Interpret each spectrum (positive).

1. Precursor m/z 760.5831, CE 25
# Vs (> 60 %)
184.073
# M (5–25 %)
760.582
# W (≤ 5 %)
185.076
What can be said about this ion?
[M+H]+ of PC 34:1, C42H82NO8P (rule-based lipid annotation). RT 12.4 min.
Peak assignments: 760.582 C42H83NO8P+ precursor; 184.073 C5H15NO4P+

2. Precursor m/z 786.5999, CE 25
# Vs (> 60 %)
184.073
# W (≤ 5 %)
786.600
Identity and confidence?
Lipid: PC 36:2 (C44H84NO8P, [M+H]+). Only the total of carbons and double bonds is known. RT 12.5 min.
Peak assignments: 786.600 C44H85NO8P+ precursor; 184.073 C5H15NO4P+

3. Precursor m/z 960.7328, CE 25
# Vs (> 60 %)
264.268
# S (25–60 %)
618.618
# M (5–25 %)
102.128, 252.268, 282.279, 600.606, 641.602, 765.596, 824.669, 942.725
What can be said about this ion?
Likely formula C53H101NO13 ([M+H]+, ion C53H102NO13+). Likely class: Sphingolipids. (p = 0.96). RT 12.6 min.
Peak assignments: 942.725 C53H100NO12+ (loss of H2O); 618.618 C41H80NO2+; 282.279 C18H36NO+; 264.268 C18H34N+; 102.128 C6H16N+

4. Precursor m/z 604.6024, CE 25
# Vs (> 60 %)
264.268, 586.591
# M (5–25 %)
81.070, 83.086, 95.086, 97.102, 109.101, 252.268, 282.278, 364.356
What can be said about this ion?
Composition C40H78NO2+; not identified further. (p = 0.96). RT 12.6 min.
Peak assignments: 586.591 C40H76NO+ (loss of H2O); 364.356 C24H46NO+; 264.268 C18H34N+; 252.268 C17H34N+; 109.101 C8H13+; 97.102 C7H13+; 95.086 C7H11+; 83.086 C6H11+; 81.070 C6H9+

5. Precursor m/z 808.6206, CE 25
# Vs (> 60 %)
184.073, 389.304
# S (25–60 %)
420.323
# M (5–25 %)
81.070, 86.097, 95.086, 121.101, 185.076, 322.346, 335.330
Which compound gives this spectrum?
Composition C47H87NO7P+; not identified further. Likely class: Glycerophospholipids. (p = 0.97). RT 12.5 min.
Peak assignments: 420.323 C22H47NO4P+; 389.304 C25H41O3+; 184.073 C5H15NO4P+; 121.101 C9H13+; 95.086 C7H11+; 86.097 C5H12N+; 81.070 C6H9+

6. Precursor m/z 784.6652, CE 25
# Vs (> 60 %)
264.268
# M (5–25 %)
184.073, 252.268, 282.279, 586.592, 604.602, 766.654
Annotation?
hexosylceramide; HexCer 18:1;O2/22:0; C46H89NO8; [M+H]+. RT 12.4 min.
Peak assignments: 766.654 C46H88NO7+ (loss of H2O); 604.602 C40H78NO2+; 586.592 C40H76NO+; 282.279 C18H36NO+; 264.268 C18H34N+; 252.268 C17H34N+

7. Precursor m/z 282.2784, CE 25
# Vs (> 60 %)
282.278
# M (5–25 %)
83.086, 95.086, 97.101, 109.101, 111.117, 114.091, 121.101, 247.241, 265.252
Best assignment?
C18H35NO, seen as [M+H]+: FA 18:1 amide. The chain is known only by its carbons and double bonds. Belongs to fatty acid amide. RT 12.6 min.
Peak assignments: 282.278 C18H36NO+ precursor; 265.252 C18H33O+ (loss of NH3); 121.101 C9H13+; 114.091 C6H12NO+; 111.117 C8H15+; 109.101 C8H13+; 97.101 C7H13+; 95.086 C7H11+; 83.086 C6H11+

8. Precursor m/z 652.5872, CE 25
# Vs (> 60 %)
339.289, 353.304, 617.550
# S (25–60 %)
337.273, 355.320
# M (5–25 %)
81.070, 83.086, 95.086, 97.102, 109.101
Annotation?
Level 3: DG 18:1_19:1 | C40H74O5 | [M+NH4]+. RT 12.5 min.
Peak assignments: 617.550 C40H73O4+ (loss of H2O + NH3); 355.320 C22H43O3+; 353.304 C22H41O3+; 339.289 C21H39O3+; 337.273 C21H37O3+; 109.101 C8H13+; 97.102 C7H13+; 95.086 C7H11+; 83.086 C6H11+; 81.070 C6H9+

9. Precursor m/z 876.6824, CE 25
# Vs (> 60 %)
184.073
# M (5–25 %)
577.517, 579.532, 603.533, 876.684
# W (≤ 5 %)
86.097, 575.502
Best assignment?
ether phosphatidylcholine; PC O-44:6; C52H94NO7P; [M+H]+. RT 12.4 min.
Peak assignments: 876.684 C52H95NO7P+ precursor; 575.502 C37H67O4+; 184.073 C5H15NO4P+; 86.097 C5H12N+

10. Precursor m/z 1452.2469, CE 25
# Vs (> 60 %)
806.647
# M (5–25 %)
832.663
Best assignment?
Unknown. RT 12.4 min.

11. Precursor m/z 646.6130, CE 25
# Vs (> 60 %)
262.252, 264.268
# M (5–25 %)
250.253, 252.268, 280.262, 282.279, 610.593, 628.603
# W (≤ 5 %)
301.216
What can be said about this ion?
Cer 42:3;O2, C42H79NO3, [M+H]+; ceramide by its class-specific fragments. RT 12.5 min.
Peak assignments: 628.603 C42H78NO2+ (loss of H2O); 610.593 C42H76NO+ (loss of 2 H2O); 301.216 C20H29O2+; 282.279 C18H36NO+; 264.268 C18H34N+; 262.252 C18H32N+; 252.268 C17H34N+; 250.253 C17H32N+

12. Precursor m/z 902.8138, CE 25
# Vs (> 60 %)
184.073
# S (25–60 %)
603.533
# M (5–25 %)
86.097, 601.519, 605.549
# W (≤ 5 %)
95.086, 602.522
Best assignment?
Lipid: TG 54:3 (C57H104O6, [M+NH4]+). RT 12.4 min.
Peak assignments: 605.549 C39H73O4+; 603.533 C39H71O4+; 601.519 C39H69O4+; 95.086 C7H11+

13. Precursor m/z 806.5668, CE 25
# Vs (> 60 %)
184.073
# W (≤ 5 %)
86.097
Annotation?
PC 38:6, C46H80NO8P, [M+H]+; phosphatidylcholine by its class-specific fragments. RT 12.6 min.
Peak assignments: 184.073 C5H15NO4P+; 86.097 C5H12N+

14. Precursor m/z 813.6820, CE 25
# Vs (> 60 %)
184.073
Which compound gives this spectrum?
Likely formula C47H93N2O6P ([M+H]+, ion C47H94N2O6P+). Likely class: Sphingolipids. (p = 0.99). RT 12.5 min.
Peak assignments: 184.073 C5H15NO4P+

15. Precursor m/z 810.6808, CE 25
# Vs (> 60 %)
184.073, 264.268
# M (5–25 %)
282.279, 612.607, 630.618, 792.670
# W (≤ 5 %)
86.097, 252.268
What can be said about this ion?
hexosylceramide; HexCer 18:1;O2/24:1; C48H91NO8; [M+H]+. Double-bond positions are not determined. RT 12.4 min.
Peak assignments: 792.670 C48H90NO7+ (loss of H2O); 630.618 C42H80NO2+; 612.607 C42H78NO+; 282.279 C18H36NO+; 264.268 C18H34N+; 252.268 C17H34N+

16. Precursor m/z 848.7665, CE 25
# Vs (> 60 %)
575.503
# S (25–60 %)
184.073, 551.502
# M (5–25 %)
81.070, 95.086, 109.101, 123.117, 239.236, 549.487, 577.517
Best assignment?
Lipid: TG 50:2 (C53H98O6, [M+NH4]+). RT 12.6 min.
Peak assignments: 575.503 C37H67O4+; 551.502 C35H67O4+; 549.487 C35H65O4+; 239.236 C16H31O+; 123.117 C9H15+; 109.101 C8H13+; 95.086 C7H11+; 81.070 C6H9+

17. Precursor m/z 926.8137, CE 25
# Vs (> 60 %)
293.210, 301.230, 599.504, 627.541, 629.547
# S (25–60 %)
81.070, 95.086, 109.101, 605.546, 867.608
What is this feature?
Formula only (level 4): ion C59H108NO6+; adduct uncertain. RT 12.4 min.
Peak assignments: 599.504 C39H67O4+; 293.210 C18H29O3+; 109.101 C8H13+; 95.086 C7H11+; 81.070 C6H9+

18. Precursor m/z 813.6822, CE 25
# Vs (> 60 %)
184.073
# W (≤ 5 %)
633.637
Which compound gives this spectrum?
sphingomyelin; SM 42:2;O2; C47H93N2O6P; [M+H]+. RT 12.6 min.
Peak assignments: 633.637 C46H81+; 184.073 C5H15NO4P+

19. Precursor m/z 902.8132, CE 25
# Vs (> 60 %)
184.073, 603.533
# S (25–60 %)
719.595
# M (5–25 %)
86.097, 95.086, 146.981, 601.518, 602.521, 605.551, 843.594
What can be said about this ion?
Level 4: C57H108NO6+. RT 12.6 min.
Peak assignments: 605.551 C39H73O4+; 601.518 C39H69O4+; 184.073 C9H12O4+•; 95.086 C7H11+; 86.097 C5H12N+

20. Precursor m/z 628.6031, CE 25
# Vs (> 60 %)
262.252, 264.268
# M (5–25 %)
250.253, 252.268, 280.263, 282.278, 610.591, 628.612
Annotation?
Composition C42H78NO2+; not identified further. Likely class: Sphingolipids. (p = 0.99). RT 12.5 min.
Peak assignments: 610.591 C42H76NO+ (loss of H2O); 282.278 C18H36NO+; 280.263 C18H34NO+; 264.268 C18H34N+; 262.252 C18H32N+; 252.268 C17H34N+; 250.253 C17H32N+

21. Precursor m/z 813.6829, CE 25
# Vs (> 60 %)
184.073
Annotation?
Likely formula C47H93N2O6P ([M+H]+, ion C47H94N2O6P+). Likely class: Sphingolipids. (p = 0.99). RT 12.4 min.
Peak assignments: 184.073 C5H15NO4P+

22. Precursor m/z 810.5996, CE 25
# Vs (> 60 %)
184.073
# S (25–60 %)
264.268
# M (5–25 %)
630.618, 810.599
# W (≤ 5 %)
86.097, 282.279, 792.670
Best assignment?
phosphatidylcholine; PC 38:4; C46H84NO8P; [M+H]+. RT 12.4 min.
Peak assignments: 810.599 C46H85NO8P+ precursor; 630.618 C42H80NO2+; 282.279 C18H36NO+; 264.268 C18H34N+; 184.073 C5H15NO4P+; 86.097 C5H12N+

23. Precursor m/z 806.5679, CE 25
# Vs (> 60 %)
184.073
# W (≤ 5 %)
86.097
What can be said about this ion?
Level 3: PC 38:6 | C46H80NO8P | [M+H]+. RT 12.4 min.
Peak assignments: 184.073 C5H15NO4P+; 86.097 C5H12N+

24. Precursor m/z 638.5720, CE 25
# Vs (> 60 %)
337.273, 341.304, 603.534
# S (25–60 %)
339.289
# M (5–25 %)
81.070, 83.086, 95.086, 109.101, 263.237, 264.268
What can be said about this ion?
Lipid: DG 36:2 (C39H72O5, [M+NH4]+). RT 12.4 min.
Peak assignments: 603.534 C39H71O4+ (loss of H2O + NH3); 339.289 C21H39O3+; 263.237 C18H31O+; 109.101 C8H13+; 95.086 C7H11+; 83.086 C6H11+; 81.070 C6H9+

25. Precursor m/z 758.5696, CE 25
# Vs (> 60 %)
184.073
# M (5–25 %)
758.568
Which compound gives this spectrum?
[M+H]+ of PC 34:2, C42H80NO8P. (p = 0.99). RT 12.5 min.
Peak assignments: 758.568 C42H81NO8P+ precursor; 184.073 C5H15NO4P+

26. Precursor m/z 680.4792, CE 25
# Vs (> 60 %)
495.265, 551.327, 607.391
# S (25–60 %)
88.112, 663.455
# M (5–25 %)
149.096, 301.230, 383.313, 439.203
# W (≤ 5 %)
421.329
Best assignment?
Composition C42H67NO4P+; not identified further. Likely class: Organic phosphoric acids and derivatives. (p = 0.91). RT 12.6 min.
Peak assignments: 663.455 C42H64O4P+ (loss of NH3); 607.391 C38H56O4P+ (loss of C4H11N); 551.327 C34H48O4P+; 495.265 C30H40O4P+; 439.203 C26H32O4P+; 149.096 C10H13O+

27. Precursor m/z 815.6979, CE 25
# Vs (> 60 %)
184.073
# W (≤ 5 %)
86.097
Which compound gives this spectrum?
[M+H]+ of SM 42:1;O2, C47H95N2O6P. (p = 0.92). RT 12.4 min.
Peak assignments: 184.073 C5H15NO4P+; 86.097 C5H12N+

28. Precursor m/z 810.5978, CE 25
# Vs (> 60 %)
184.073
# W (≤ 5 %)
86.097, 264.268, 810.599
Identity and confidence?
[M+H]+ of PC 38:4, C46H84NO8P (rule-based lipid annotation). RT 12.5 min.
Peak assignments: 810.599 C46H85NO8P+ precursor; 264.268 C18H34N+; 184.073 C5H15NO4P+; 86.097 C5H12N+

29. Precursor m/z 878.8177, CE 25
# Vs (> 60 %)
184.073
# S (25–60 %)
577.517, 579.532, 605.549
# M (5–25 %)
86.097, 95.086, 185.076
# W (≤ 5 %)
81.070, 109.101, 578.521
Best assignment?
Lipid: TG 52:1 (C55H104O6, [M+NH4]+). RT 12.5 min.
Peak assignments: 605.549 C39H73O4+; 109.101 C8H13+; 95.086 C7H11+; 81.070 C6H9+

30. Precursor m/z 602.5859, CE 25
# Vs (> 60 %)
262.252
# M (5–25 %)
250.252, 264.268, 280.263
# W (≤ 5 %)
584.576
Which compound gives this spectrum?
Composition C40H76NO2+; not identified further. Likely class: Fatty Acyls. (p = 1.00). RT 12.5 min.
Peak assignments: 584.576 C40H74NO+ (loss of H2O); 280.263 C18H34NO+; 262.252 C18H32N+; 250.252 C17H32N+

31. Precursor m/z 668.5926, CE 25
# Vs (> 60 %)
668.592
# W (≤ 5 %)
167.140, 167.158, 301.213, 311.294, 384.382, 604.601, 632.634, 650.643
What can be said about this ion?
Unknown. RT 12.6 min.

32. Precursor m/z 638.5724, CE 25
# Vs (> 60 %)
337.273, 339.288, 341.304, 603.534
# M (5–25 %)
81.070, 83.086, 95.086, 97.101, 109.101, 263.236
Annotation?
diacylglycerol; DG 36:2; C39H72O5; [M+NH4]+. Sum composition; the individual chains are not resolved. RT 12.5 min.
Peak assignments: 603.534 C39H71O4+ (loss of H2O + NH3); 341.304 C21H41O3+; 339.288 C21H39O3+; 337.273 C21H37O3+; 109.101 C8H13+; 97.101 C7H13+; 95.086 C7H11+; 83.086 C6H11+; 81.070 C6H9+

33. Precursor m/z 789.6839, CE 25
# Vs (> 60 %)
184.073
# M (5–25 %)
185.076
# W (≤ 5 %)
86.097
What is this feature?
Lipid: SM 40:0;O2 (C45H93N2O6P, [M+H]+). RT 12.5 min.
Peak assignments: 184.073 C5H15NO4P+; 86.097 C5H12N+

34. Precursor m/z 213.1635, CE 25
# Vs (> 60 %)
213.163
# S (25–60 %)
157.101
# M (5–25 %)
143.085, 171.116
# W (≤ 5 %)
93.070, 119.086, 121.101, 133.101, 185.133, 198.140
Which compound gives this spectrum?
Composition C16H21+; not identified further. (p = 1.00). RT 12.4 min.
Peak assignments: 213.163 C16H21+ precursor; 198.140 C15H18+•; 185.133 C14H17+ (loss of C2H4); 171.116 C13H15+ (loss of C3H6); 157.101 C12H13+ (loss of C4H8); 143.085 C11H11+ (loss of C5H10); 133.101 C10H13+ (loss of C6H8); 121.101 C9H13+ (loss of C7H8); 119.086 C9H11+ (loss of C7H10); 93.070 C7H9+

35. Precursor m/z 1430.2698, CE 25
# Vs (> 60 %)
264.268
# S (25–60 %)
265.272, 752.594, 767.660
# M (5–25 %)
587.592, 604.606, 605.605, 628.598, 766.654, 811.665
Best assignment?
No confident match or formula. RT 12.4 min.

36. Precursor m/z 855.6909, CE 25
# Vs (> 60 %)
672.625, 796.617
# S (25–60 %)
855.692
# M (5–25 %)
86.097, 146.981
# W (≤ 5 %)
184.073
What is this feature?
Unassigned. RT 12.5 min.

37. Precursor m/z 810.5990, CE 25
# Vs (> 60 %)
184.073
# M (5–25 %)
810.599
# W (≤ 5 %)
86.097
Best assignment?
Lipid: PC 38:4 (C46H84NO8P, [M+H]+). Only the total of carbons and double bonds is known. RT 12.6 min.
Peak assignments: 810.599 C46H85NO8P+ precursor; 184.073 C5H15NO4P+; 86.097 C5H12N+

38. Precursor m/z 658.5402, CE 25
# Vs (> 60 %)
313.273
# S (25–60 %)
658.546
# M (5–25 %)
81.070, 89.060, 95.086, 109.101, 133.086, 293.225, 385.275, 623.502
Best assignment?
Likely formula C41H68O5 ([M+NH4]+, ion C41H72NO5+). Likely class: Glycerolipids. (p = 0.95). RT 12.5 min.
Peak assignments: 658.546 C41H72NO5+ precursor; 623.502 C41H67O4+ (loss of H2O + NH3); 385.275 C25H37O3+; 313.273 C19H37O3+; 109.101 C8H13+; 95.086 C7H11+; 81.070 C6H9+

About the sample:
Sample origin: Mus musculus
Acquired on: Thermo Q Exactive Plus Orbitrap
Study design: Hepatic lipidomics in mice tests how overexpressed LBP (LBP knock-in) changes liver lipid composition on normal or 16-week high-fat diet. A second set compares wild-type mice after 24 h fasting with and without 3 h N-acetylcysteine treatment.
Genotype: wild type
Material: liver
Method: positive mode, reversed phase C18
Treatment: 24 h fasting then N-acetylcysteine
Time: 3 h NAC
Data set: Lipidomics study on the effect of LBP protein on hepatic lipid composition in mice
